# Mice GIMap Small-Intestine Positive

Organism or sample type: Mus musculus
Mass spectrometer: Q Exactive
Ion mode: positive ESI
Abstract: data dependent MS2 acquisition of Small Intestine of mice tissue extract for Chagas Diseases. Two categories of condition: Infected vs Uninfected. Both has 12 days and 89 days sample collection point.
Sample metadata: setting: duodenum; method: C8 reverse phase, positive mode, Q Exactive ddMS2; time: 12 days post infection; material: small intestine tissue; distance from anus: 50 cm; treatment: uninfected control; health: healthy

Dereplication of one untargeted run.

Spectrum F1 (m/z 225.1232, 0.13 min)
55.0545,56 <C4H7+ loss of C7H10N2O3>; 57.0701,42 <C4H9+ loss of C7H8N2O3>; 67.0543,78 <C5H7+ loss of C6H10N2O3>; 69.0699,49 <C5H9+ loss of C6H8N2O3>; 81.0334,65 <C5H5O+ loss of C6H12N2O2>; 81.0698,100 <C6H9+ loss of C5H8N2O3>; 83.0855,48 <C6H11+ loss of C5H6N2O3>; 84.0443,99 <C4H6NO+ loss of C7H11NO2>; 86.0963,97 <C5H12N+ loss of C6H5NO3>; 95.0491,44 <C6H7O+ loss of C5H10N2O2>; 95.0854,87 <C7H11+ loss of C4H6N2O3>; 151.0613,58; 197.1286,54 <C10H17N2O2+ loss of CO>; 225.1241,53 <C11H17N2O3+ precursor>
ID: The ion is C11H17N2O3+.

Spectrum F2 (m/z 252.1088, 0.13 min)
67.0545,3; 69.0700,2; 70.0652,4; 73.0283,3 <C3H5O2+ loss of C7H9N5O>; 81.0698,3; 84.0443,2; 84.0808,2; 91.0541,2; 95.0854,2; 99.0440,4 <C5H7O2+ loss of C5H7N5O>; 117.0544,10 <C5H9O3+ loss of C5H5N5>; 136.0617,100 <C5H6N5+ loss of C5H8O3>; 207.1131,2; 252.1082,11 <C10H14N5O3+ precursor>
ID: [M+H]+, C10H13N5O3, Nc1ncnc2c1ncn2C1CC(O)C(CO)O1, Deoxyadenosine [level 2] The isomer cordycepin (Nc1ncnc2c1ncn2C1OC(CO)CC1O) fits about as well. Class: Purine nucleosides.

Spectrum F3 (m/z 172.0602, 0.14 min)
56.0498,45 <C3H6N+ loss of C4H4O4>; 70.0651,70 <C4H8N+ loss of C3H2O4>; 72.0808,47 <C4H10N+ loss of C3O4>; 84.0443,100 <C4H6NO+ loss of C3H4O3>; 98.0600,40 <C5H8NO+ loss of C2H2O3>; 99.0552,33; 113.9636,33; 126.0548,40 <C6H8NO2+ loss of CH2O2>; 126.0912,69; 126.1275,50; 127.0501,51; 130.0498,32 <C5H8NO3+ loss of C2H2O>; 154.0856,31; 155.0449,44
ID: The ion is C7H10NO4+. Class: Carboxylic acids and derivatives.
Chance of each structure: 0.24 N-acetyl-dl-glutamic acid, CC(=O)NC(CCC(=O)O)C(=O)O as [M+H-H2O]+; 0.06 2-(ethynylamino)pentanedioic acid, C#CNC(CCC(=O)O)C(=O)O as [M+H]+; 0.04 CC(=O)C(=O)NC(C(=O)O)C(C)O as [M+H-H2O]+ (in silico); 0.66 something else

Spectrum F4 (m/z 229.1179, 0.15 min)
55.0545,44 <C4H7+ loss of C6H10N2O4>; 57.0701,71 <C4H9+ loss of C6H8N2O4>; 67.0543,58 <C5H7+ loss of C5H10N2O4>; 69.0699,43 <C5H9+ loss of C5H8N2O4>; 70.0652,100 <C4H8N+ loss of C6H9NO4>; 72.0808,92 <C4H10N+ loss of C6H7NO4>; 81.0698,49 <C6H9+ loss of C4H8N2O4>; 84.0443,63 <C4H6NO+ loss of C6H11NO3>; 84.0808,49 <C5H10N+ loss of C5H7NO4>; 86.0964,49 <C5H12N+ loss of C5H5NO4>; 115.9640,54; 181.0967,39 <C9H13N2O2+ loss of CH4O2>; 183.1122,48 <C9H15N2O2+ loss of CH2O2>; 229.1192,60 <C10H17N2O4+ precursor>
ID: The ion is C10H17N2O4+.

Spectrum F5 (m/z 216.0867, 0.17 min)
69.0699,16 <C5H9+ loss of C4H5NO5>; 70.0652,31 <C4H8N+ loss of C5H6O5>; 72.0808,63 <C4H10N+ loss of C5H4O5>; 73.0284,100 <C3H5O2+ loss of C6H9NO3>; 81.0334,36 <C5H5O+ loss of C4H9NO4>; 84.0444,39 <C4H6NO+ loss of C5H8O4>; 84.0807,19 <C5H10N+ loss of C4H4O5>; 86.0600,18 <C4H8NO+ loss of C5H6O4>; 86.0964,39 <C5H12N+ loss of C4H2O5>; 91.0541,17 <C7H7+ loss of C2H7NO5>; 100.0757,16 <C5H10NO+ loss of C4H4O4>; 114.0548,16 <C5H8NO2+ loss of C4H6O3>; 144.0654,58 <C6H10NO3+ loss of C3H4O2>; 216.0871,30 <C9H14NO5+ precursor>
ID: The ion is C9H14NO5+.
